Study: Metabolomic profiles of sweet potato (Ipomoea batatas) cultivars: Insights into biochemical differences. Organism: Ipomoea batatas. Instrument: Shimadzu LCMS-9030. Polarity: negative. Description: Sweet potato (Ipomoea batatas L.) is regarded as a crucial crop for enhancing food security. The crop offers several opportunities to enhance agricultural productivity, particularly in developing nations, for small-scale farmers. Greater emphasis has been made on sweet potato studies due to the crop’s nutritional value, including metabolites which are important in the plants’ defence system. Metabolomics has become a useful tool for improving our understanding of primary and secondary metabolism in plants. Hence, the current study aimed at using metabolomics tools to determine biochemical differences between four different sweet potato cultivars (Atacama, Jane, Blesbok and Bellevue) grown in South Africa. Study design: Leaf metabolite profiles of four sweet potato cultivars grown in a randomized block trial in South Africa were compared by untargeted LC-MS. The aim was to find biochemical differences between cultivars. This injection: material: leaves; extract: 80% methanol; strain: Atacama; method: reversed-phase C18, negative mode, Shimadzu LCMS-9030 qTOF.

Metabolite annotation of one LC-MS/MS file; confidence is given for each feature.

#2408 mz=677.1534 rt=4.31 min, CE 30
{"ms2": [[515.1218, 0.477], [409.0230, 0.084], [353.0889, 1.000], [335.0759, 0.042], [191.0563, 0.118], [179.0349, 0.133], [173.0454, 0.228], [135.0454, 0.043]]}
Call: Neutral formula C34H30O15 ([M-H]-); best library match 3,4,5-tricaffeoylquinic acid, SMILES C1(O)(C(=O)O)CC(OC(=O)C=Cc2ccc(O)c(O)c2)C(OC(=O)C=Cc2ccc(O)c(O)c2)C(OC(=O)C=Cc2ccc(O)c(O)c2)C1. Regioisomers cannot be ruled out by MS2.
Annotated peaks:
  135.0454 C8H7O2- (*C=Cc1ccc(O)c(O)c1)
  173.0454 C7H9O5-
  179.0349 C9H7O4- caffeate
  191.0563 C7H11O6- quinate
  335.0759 C16H15O8-
  353.0889 C16H17O9-

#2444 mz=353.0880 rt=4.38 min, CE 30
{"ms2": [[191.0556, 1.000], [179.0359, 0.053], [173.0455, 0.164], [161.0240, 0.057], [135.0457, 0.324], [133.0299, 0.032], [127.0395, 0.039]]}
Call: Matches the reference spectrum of Chlorogenic Acid. Formula C16H18O9, ion [M-H]-, structure O=C(C=Cc1ccc(O)c(O)c1)OC1CC(O)(C(=O)O)CC(O)C1O. Alternative with the same formula: Cryptochlorogenic acid (O=C(C=Cc1ccc(O)c(O)c1)OC1C(O)CC(O)(C(=O)O)CC1O).
Annotated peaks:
  127.0395 C6H7O3-
  133.0299 C8H5O2-
  135.0457 C8H7O2-
  161.0240 C9H5O3-
  173.0455 C7H9O5-
  191.0556 C7H11O6-

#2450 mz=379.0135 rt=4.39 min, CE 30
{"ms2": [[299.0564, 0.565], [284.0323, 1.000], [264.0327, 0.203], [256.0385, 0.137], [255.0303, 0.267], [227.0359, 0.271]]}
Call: C16H11O9S-; most likely C16H12O9S as [M-H]-. No structure assigned. Class: Flavonoids.
Possible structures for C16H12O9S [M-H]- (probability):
  COc1c(-c2ccc(O)cc2)oc2cc(OS(=O)(=O)O)cc(O)c2c1=O (in silico), p=0.13
  other, p=0.87
Annotated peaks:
  256.0385 C14H8O5-•
  284.0323 C15H8O6-•
  299.0564 C16H11O6-

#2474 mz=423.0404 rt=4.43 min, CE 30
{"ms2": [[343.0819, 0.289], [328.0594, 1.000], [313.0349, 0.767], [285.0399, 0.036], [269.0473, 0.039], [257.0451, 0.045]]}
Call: C18H15O10S-; most likely C18H16O10S as [M-H]-. No structure assigned.
Possible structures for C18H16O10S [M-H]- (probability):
  Mikanin 3-O-sulfate, COc1ccc(-c2oc3cc(OC)c(OC)c(O)c3c(=O)c2OS(=O)(=O)O)cc1, p=0.06
  Quercetin 7,3',4'-trimethyl ether 3-sulfate, COc1cc(O)c2c(=O)c(OS(=O)(=O)O)c(-c3ccc(OC)c(OC)c3)oc2c1, p=0.04
  COc1ccc(-c2oc3cc(OS(=O)(=O)O)c(OC)c(O)c3c(=O)c2OC)cc1 (in silico), p=0.04
  other, p=0.86
Annotated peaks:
  257.0451 C14H9O5-
  313.0349 C16H9O7-
  328.0594 C17H12O7-•
  343.0819 C18H15O7-

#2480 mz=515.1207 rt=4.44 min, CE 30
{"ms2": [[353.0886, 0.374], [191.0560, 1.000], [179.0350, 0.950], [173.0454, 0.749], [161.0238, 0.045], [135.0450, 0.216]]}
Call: Level 2: 3,4-di-O-caffeoylquinic acid | C25H24O12 | [M-H]- | O=C(C=Cc1ccc(O)c(O)c1)OC1CC(O)(C(=O)O)CC(O)C1OC(=O)C=Cc1ccc(O)c(O)c1 Alternative with the same formula: Isochlorogenic acid A (O=C(C=Cc1ccc(O)c(O)c1)OC1CC(O)(C(=O)O)CC(OC(=O)C=Cc2ccc(O)c(O)c2)C1O).
Annotated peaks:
  135.0450 C8H7O2-
  161.0238 C9H5O3-
  173.0454 C7H9O5-
  179.0350 C9H7O4-
  191.0560 C7H11O6-
  353.0886 C16H17O9-

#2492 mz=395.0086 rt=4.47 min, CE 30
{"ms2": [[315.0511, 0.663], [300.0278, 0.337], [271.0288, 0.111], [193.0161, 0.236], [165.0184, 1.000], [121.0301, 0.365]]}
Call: C16H11O10S-; most likely C16H12O10S as [M-H]-. No structure assigned.
Possible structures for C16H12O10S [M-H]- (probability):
  Rhamnetin 3-O-sulfate, COc1cc(O)c2c(=O)c(OS(=O)(=O)O)c(-c3ccc(O)c(O)c3)oc2c1, p=0.07
  COc1cc(O)c2c(=O)c(O)c(-c3ccc(O)c(OS(=O)(=O)O)c3)oc2c1 (in silico), p=0.07
  other, p=0.86
Annotated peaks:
  121.0301 C7H5O2-
  165.0184 C8H5O4-
  300.0278 C15H8O7-•
  315.0511 C16H11O7-

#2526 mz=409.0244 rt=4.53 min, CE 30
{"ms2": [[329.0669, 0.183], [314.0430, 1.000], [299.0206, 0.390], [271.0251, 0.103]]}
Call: C17H13O10S-; most likely C17H14O10S as [M-H]-. No structure assigned. Class: Flavonoids.
Annotated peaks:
  314.0430 C16H10O7-•
  329.0669 C17H13O7-

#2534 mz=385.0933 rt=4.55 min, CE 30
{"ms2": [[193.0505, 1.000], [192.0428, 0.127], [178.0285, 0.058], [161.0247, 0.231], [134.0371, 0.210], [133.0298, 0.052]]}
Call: C20H17O8-; most likely C20H18O8 as [M-H]-. No structure assigned.
Possible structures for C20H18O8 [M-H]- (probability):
  COC(=O)C=Cc1ccc2c(c1)OC(C(=O)OC)C(c1ccc(O)c(O)c1)O2, p=0.17
  COC(=O)C=Cc1ccc2c(c1)OC(c1ccc(O)c(O)c1)C(C(=O)OC)O2, p=0.05
  other, p=0.78
Annotated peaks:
  133.0298 C8H5O2-
  134.0371 C8H6O2-•
  161.0247 C9H5O3-
  192.0428 C10H8O4-•
  193.0505 C10H9O4-

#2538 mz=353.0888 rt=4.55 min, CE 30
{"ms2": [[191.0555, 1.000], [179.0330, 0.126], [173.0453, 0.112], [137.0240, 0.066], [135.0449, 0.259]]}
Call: Ion formula C16H17O9-; adduct and structure open. Class: Cinnamic acids and derivatives. May be an in-source fragment.
Annotated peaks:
  135.0449 C8H7O2-
  137.0240 C7H5O3-
  173.0453 C7H9O5-
  191.0555 C7H11O6-

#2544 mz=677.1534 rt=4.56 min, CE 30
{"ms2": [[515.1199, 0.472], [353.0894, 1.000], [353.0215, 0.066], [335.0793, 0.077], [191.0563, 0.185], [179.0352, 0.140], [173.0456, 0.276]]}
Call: [M-H]- of 3,4,5-tricaffeoylquinic acid (C34H30O15); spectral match. O=C(C=Cc1ccc(O)c(O)c1)OC1CC(O)(C(=O)O)CC(OC(=O)C=Cc2ccc(O)c(O)c2)C1OC(=O)C=Cc1ccc(O)c(O)c1 Isomers are not excluded.
Annotated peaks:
  173.0456 C7H9O5-
  179.0352 C9H7O4- caffeate
  191.0563 C7H11O6- quinate
  515.1199 C25H23O12-

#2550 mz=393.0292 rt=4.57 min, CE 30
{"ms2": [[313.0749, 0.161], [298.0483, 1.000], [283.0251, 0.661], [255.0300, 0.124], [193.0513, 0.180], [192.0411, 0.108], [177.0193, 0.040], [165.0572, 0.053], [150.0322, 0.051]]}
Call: C17H13O9S-; most likely C17H14O9S as [M-H]-. No structure assigned.
Annotated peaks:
  177.0193 C9H5O4-
  193.0513 C10H9O4-
  298.0483 C16H10O6-•

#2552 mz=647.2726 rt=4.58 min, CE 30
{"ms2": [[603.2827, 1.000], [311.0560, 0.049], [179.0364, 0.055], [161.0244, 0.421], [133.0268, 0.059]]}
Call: C33H43O13-; most likely C33H44O13 as [M-H]-. No structure assigned.
Annotated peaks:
  161.0244 C9H5O3-
  311.0560 C17H11O6-
  603.2827 C32H43O11-
